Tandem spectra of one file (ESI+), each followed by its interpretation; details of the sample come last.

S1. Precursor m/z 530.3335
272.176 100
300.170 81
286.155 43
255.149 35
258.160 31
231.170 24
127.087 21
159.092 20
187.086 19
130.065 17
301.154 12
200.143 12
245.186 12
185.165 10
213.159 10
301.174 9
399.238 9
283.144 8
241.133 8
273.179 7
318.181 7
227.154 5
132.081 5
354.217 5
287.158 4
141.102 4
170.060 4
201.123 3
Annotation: Ion C28H44N5O5+, likely [M+H]+ of C28H43N5O5; structure open. Likely class: Polypeptides. Confidence 0.99. Elutes at 251 s.
Peak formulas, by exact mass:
- 127.087 C6H11N2O+
- 130.065 C9H8N+
- 132.081 C9H10N+
- 141.102 C7H13N2O+
- 159.092 C10H11N2+
- 185.165 C10H21N2O+
- 187.086 C11H11N2O+
- 200.143 C14H18N+
- 213.159 C11H21N2O2+
- 227.154 C15H19N2+
- 231.170 C11H23N2O3+
- 241.133 C15H17N2O+
- 245.186 C12H25N2O3+
- 255.149 C16H19N2O+
- 258.160 C15H20N3O+
- 272.176 C16H22N3O+
- 283.144 C17H19N2O2+
- 286.155 C16H20N3O2+
- 300.170 C17H22N3O2+
- 301.154 C17H21N2O3+
- 318.181 C17H24N3O3+
- 354.217 C21H28N3O2+
- 399.238 C22H31N4O3+

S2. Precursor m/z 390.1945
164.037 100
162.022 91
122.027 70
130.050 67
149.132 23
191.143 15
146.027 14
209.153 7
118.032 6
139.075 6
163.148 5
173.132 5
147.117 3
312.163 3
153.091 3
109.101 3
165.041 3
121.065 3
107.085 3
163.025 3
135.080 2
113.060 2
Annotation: Ion C18H32NO6S+, likely [M+H]+ of C18H31NO6S; structure open. Likely class: Carboxylic acids and derivatives. Confidence 0.96. Elutes at 260 s.
Peak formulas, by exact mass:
- 118.032 C4H8NOS+
- 122.027 C3H8NO2S+
- 130.050 C5H8NO3+
- 139.075 C8H11O2+
- 146.027 C5H8NO2S+
- 149.132 C11H17+
- 162.022 C5H8NO3S+
- 163.148 C12H19+
- 164.037 C5H10NO3S+
- 173.132 C13H17+
- 191.143 C13H19O+
- 209.153 C13H21O2+

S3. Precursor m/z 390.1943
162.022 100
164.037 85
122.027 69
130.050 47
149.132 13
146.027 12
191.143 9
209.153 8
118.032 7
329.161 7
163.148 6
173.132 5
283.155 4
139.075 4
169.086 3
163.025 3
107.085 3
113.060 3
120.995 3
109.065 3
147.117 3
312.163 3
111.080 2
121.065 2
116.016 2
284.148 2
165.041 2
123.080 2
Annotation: Ion C18H32NO6S+, likely [M+H]+ of C18H31NO6S; structure open. Likely class: Carboxylic acids and derivatives. Confidence 0.95. Elutes at 269 s.
Peak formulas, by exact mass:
- 118.032 C4H8NOS+
- 122.027 C3H8NO2S+
- 130.050 C5H8NO3+
- 146.027 C5H8NO2S+
- 149.132 C11H17+
- 162.022 C5H8NO3S+
- 163.148 C12H19+
- 164.037 C5H10NO3S+
- 173.132 C13H17+
- 191.143 C13H19O+
- 209.153 C13H21O2+
- 283.155 C15H23O5+

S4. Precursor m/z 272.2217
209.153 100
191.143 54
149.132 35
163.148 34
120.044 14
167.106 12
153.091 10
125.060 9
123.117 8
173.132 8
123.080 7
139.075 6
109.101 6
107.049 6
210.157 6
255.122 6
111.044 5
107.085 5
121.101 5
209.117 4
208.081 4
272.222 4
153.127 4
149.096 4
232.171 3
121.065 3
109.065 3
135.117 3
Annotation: Ion C15H30NO3+, likely [M+NH4]+ of C15H26O3; structure open. Confidence 0.96. Elutes at 271 s.
Peak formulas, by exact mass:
- 107.049 C7H7O+
- 107.085 C8H11+
- 109.101 C8H13+
- 111.044 C6H7O2+
- 121.101 C9H13+
- 123.080 C8H11O+
- 123.117 C9H15+
- 125.060 C7H9O2+
- 139.075 C8H11O2+
- 149.132 C11H17+
- 163.148 C12H19+
- 173.132 C13H17+ loss of C2H13NO3
- 191.143 C13H19O+ loss of C2H11NO2
- 209.153 C13H21O2+ loss of C2H9NO
- 272.222 precursor

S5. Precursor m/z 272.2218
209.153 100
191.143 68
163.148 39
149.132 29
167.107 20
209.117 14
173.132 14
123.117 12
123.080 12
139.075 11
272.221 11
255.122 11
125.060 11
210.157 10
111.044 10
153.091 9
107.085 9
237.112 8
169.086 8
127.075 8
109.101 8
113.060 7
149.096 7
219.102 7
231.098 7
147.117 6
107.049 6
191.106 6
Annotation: Ion C15H30NO3+, likely [M+NH4]+ of C15H26O3; structure open. Confidence 0.98. Elutes at 276 s.
Peak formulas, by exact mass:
- 107.049 C7H7O+
- 107.085 C8H11+
- 109.101 C8H13+
- 111.044 C6H7O2+
- 113.060 C6H9O2+
- 123.080 C8H11O+
- 123.117 C9H15+
- 125.060 C7H9O2+
- 127.075 C7H11O2+
- 139.075 C8H11O2+
- 147.117 C11H15+
- 149.096 C10H13O+
- 149.132 C11H17+
- 163.148 C12H19+
- 173.132 C13H17+ loss of C2H13NO3
- 191.143 C13H19O+ loss of C2H11NO2
- 209.153 C13H21O2+ loss of C2H9NO
- 272.221 precursor

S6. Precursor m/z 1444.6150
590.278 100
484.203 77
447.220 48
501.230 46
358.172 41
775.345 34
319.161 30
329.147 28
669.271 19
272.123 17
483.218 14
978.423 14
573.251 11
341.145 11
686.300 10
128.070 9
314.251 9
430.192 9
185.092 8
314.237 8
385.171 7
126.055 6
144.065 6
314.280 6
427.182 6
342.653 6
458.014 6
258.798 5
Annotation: Not annotated. Elutes at 278 s.

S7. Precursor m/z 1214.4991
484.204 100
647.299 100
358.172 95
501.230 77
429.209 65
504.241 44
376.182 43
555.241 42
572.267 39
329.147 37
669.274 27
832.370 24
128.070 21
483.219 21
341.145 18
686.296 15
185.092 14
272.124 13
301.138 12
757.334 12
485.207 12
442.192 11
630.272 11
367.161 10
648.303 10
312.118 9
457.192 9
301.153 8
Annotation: Unknown. Elutes at 280 s.

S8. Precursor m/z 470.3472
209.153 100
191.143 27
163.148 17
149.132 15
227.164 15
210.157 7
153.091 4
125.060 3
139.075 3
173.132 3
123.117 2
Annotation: Ion C26H48NO6+, likely [M+NH4]+ of C26H44O6; structure open. Confidence 0.94. Elutes at 281 s.
Peak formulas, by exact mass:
- 149.132 C11H17+
- 163.148 C12H19+
- 191.143 C13H19O+
- 209.153 C13H21O2+
- 227.164 C13H23O3+

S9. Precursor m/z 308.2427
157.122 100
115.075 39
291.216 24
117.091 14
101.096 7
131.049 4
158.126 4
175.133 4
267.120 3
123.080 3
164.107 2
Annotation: Ion C15H34NO5+, likely [M+NH4]+ of C15H30O5; structure open. Confidence 0.88. Elutes at 286 s.
Peak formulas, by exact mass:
- 101.096 C6H13O+
- 115.075 C6H11O2+
- 117.091 C6H13O2+
- 157.122 C9H17O2+
- 291.216 C15H31O5+ loss of NH3

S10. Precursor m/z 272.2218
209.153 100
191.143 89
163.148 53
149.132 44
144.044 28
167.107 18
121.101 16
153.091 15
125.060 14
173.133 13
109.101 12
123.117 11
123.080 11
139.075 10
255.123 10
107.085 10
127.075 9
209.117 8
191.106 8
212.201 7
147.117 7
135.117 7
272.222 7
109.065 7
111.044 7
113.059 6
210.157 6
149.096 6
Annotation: The ion is C15H30NO3+. Confidence 1.00. Elutes at 287 s.
Peak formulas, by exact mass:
- 107.085 C8H11+
- 109.065 C7H9O+
- 109.101 C8H13+
- 111.044 C6H7O2+
- 113.059 C6H9O2+
- 121.101 C9H13+
- 123.080 C8H11O+
- 123.117 C9H15+
- 125.060 C7H9O2+
- 127.075 C7H11O2+
- 135.117 C10H15+
- 139.075 C8H11O2+
- 147.117 C11H15+
- 149.096 C10H13O+
- 149.132 C11H17+
- 163.148 C12H19+
- 173.133 C13H17+ loss of C2H13NO3
- 191.143 C13H19O+ loss of C2H11NO2
- 209.153 C13H21O2+ loss of C2H9NO
- 212.201 C13H26NO+ loss of C2H4O2
- 272.222 precursor

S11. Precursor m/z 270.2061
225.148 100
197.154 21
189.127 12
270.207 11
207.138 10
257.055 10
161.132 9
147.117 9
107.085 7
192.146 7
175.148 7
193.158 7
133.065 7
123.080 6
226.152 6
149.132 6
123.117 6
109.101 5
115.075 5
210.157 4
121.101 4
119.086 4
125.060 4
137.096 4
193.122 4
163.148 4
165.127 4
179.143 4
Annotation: The ion is C15H28NO3+. Confidence 0.97. Elutes at 293 s.
Peak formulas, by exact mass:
- 107.085 C8H11+
- 109.101 C8H13+
- 115.075 C6H11O2+
- 119.086 C9H11+
- 121.101 C9H13+
- 123.080 C8H11O+
- 123.117 C9H15+
- 125.060 C7H9O2+
- 133.065 C9H9O+
- 137.096 C9H13O+
- 147.117 C11H15+
- 149.132 C11H17+
- 161.132 C12H17+
- 175.148 C13H19+ loss of C2H9NO3
- 189.127 C13H17O+ loss of C2H11NO2
- 193.158 C13H21O+ loss of C2H7NO2
- 197.154 C12H21O2+ loss of C3H7NO
- 207.138 C13H19O2+ loss of C2H9NO
- 225.148 C13H21O3+ loss of C2H7N
- 270.207 precursor

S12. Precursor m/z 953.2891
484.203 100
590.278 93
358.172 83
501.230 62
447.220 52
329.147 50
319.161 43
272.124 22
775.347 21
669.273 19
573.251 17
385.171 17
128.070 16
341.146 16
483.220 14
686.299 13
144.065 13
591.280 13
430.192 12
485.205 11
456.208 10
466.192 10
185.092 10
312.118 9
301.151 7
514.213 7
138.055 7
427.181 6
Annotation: Not annotated. Elutes at 310 s.

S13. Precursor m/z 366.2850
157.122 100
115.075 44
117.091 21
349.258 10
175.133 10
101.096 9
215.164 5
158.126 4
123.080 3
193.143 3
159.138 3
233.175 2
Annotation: Ion C18H40NO6+, likely [M+NH4]+ of C18H36O6; structure open. Confidence 0.99. Elutes at 320 s.
Chance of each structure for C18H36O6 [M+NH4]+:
- 1,5,9,13,17,21-hexaoxacyclotetracosane, C1COCCCOCCCOCCCOCCCOCCCOC1 (0.08)
- CC1COC(C)COC(C)COC(C)COC(C)COC(C)CO1 (0.08)
- other (0.84)
Peak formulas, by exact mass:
- 101.096 C6H13O+
- 115.075 C6H11O2+
- 117.091 C6H13O2+
- 157.122 C9H17O2+
- 175.133 C9H19O3+
- 349.258 C18H37O6+ loss of NH3

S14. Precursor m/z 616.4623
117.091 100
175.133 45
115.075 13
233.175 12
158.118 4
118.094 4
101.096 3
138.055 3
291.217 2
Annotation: [M+NH4]+ of C30H62O11: PPG (10), CC(O)COC(C)COC(C)COC(C)COC(C)COC(C)COC(C)COC(C)COC(C)COC(C)CO, or an isomer much like it. Likely class: Organooxygen compounds. Confidence 0.93. Elutes at 356 s.
Chance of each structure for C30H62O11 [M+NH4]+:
- PPG (10), CC(O)COC(C)COC(C)COC(C)COC(C)COC(C)COC(C)COC(C)COC(C)COC(C)CO (0.47)
- CC(O)COC(C)COC(C)COC(C)COC(C)COCC(C)OCC(C)OCC(C)OCC(C)OCC(C)O (0.10)
- other (0.43)
Peak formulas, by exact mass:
- 115.075 C6H11O2+
- 117.091 C6H13O2+
- 175.133 C9H19O3+
- 233.175 C12H25O4+

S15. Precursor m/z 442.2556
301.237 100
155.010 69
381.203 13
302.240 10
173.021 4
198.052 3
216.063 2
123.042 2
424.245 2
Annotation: The ion is C19H41NO8P+. Likely class: Glycerophospholipids. Confidence 1.00. Elutes at 359 s.
Peak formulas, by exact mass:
- 155.010 C3H8O5P+
- 301.237 C17H33O4+
- 381.203 C17H34O7P+ loss of C2H7NO

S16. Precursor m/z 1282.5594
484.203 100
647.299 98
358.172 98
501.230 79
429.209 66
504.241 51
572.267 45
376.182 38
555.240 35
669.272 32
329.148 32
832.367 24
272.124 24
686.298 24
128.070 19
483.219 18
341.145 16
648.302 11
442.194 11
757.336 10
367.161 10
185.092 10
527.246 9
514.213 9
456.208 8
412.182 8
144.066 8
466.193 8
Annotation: No annotation. Elutes at 362 s.

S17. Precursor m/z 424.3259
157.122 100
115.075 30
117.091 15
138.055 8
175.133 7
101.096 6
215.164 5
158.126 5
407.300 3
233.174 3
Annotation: Ion C21H46NO7+, likely [M+NH4]+ of C21H42O7; structure open. Likely class: Organooxygen compounds. Confidence 0.99. Elutes at 363 s.
Chance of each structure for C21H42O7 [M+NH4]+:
- C=CCOCC(C)OCC(C)OCC(C)OCC(C)OCC(C)OCC(C)O (0.46)
- other (0.54)
Peak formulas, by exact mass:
- 101.096 C6H13O+
- 115.075 C6H11O2+
- 117.091 C6H13O2+
- 157.122 C9H17O2+
- 175.133 C9H19O3+
- 215.164 C12H23O3+

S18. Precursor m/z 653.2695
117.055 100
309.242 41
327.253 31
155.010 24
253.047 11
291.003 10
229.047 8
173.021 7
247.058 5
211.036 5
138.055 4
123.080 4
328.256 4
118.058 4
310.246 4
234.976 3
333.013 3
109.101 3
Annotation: Unknown. Elutes at 365 s.

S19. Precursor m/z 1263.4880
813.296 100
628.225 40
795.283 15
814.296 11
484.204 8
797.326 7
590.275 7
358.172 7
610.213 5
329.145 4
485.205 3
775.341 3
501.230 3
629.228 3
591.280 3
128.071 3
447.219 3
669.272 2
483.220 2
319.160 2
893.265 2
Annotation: No annotation. Elutes at 366 s.

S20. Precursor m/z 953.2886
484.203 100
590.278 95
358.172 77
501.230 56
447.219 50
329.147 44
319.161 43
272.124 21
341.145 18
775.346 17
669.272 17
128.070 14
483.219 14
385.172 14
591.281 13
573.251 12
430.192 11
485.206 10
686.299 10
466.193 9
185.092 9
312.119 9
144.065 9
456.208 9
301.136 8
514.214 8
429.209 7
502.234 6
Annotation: No annotation. Elutes at 366 s.

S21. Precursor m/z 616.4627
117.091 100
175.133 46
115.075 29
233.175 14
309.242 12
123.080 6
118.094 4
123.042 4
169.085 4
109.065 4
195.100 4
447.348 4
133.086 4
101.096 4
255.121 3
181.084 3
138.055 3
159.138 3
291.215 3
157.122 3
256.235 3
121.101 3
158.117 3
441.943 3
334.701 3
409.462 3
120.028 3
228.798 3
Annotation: [M+NH4]+ of C30H62O11: PPG (10), CC(O)COC(C)COC(C)COC(C)COC(C)COC(C)COC(C)COC(C)COC(C)COC(C)CO, or an isomer much like it. Likely class: Organooxygen compounds. Confidence 0.91. Elutes at 368 s.
Chance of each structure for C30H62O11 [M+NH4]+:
- PPG (10), CC(O)COC(C)COC(C)COC(C)COC(C)COC(C)COC(C)COC(C)COC(C)COC(C)CO (0.46)
- CC(O)COC(C)COC(C)COC(C)COC(C)COCC(C)OCC(C)OCC(C)OCC(C)OCC(C)O (0.10)
- other (0.44)
Peak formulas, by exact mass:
- 115.075 C6H11O2+
- 117.091 C6H13O2+
- 123.080 C8H11O+
- 175.133 C9H19O3+
- 233.175 C12H25O4+
- 309.242 C19H33O3+

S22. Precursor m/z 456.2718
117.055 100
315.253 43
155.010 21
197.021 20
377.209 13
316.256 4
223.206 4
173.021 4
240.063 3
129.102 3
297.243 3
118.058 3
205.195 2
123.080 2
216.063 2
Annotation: The ion is C20H43NO8P+. Likely class: Glycerophospholipids. Confidence 0.98. Elutes at 368 s.
Peak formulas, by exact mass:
- 117.055 C5H9O3+
- 155.010 C3H8O5P+
- 197.021 C5H10O6P+
- 315.253 C18H35O4+
- 377.209 C18H34O6P+ loss of C2H9NO2

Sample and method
Source: Streptomyces sp.
Acquired on: Q Exactive
Preparation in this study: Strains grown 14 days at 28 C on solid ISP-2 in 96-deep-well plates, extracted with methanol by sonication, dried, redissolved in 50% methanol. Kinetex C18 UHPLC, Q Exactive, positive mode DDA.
Run details: method: C18 reversed phase, positive mode DDA, Q Exactive; material: culture extract; time: 14 days; medium: ISP-2 agar; extract: methanol
Study: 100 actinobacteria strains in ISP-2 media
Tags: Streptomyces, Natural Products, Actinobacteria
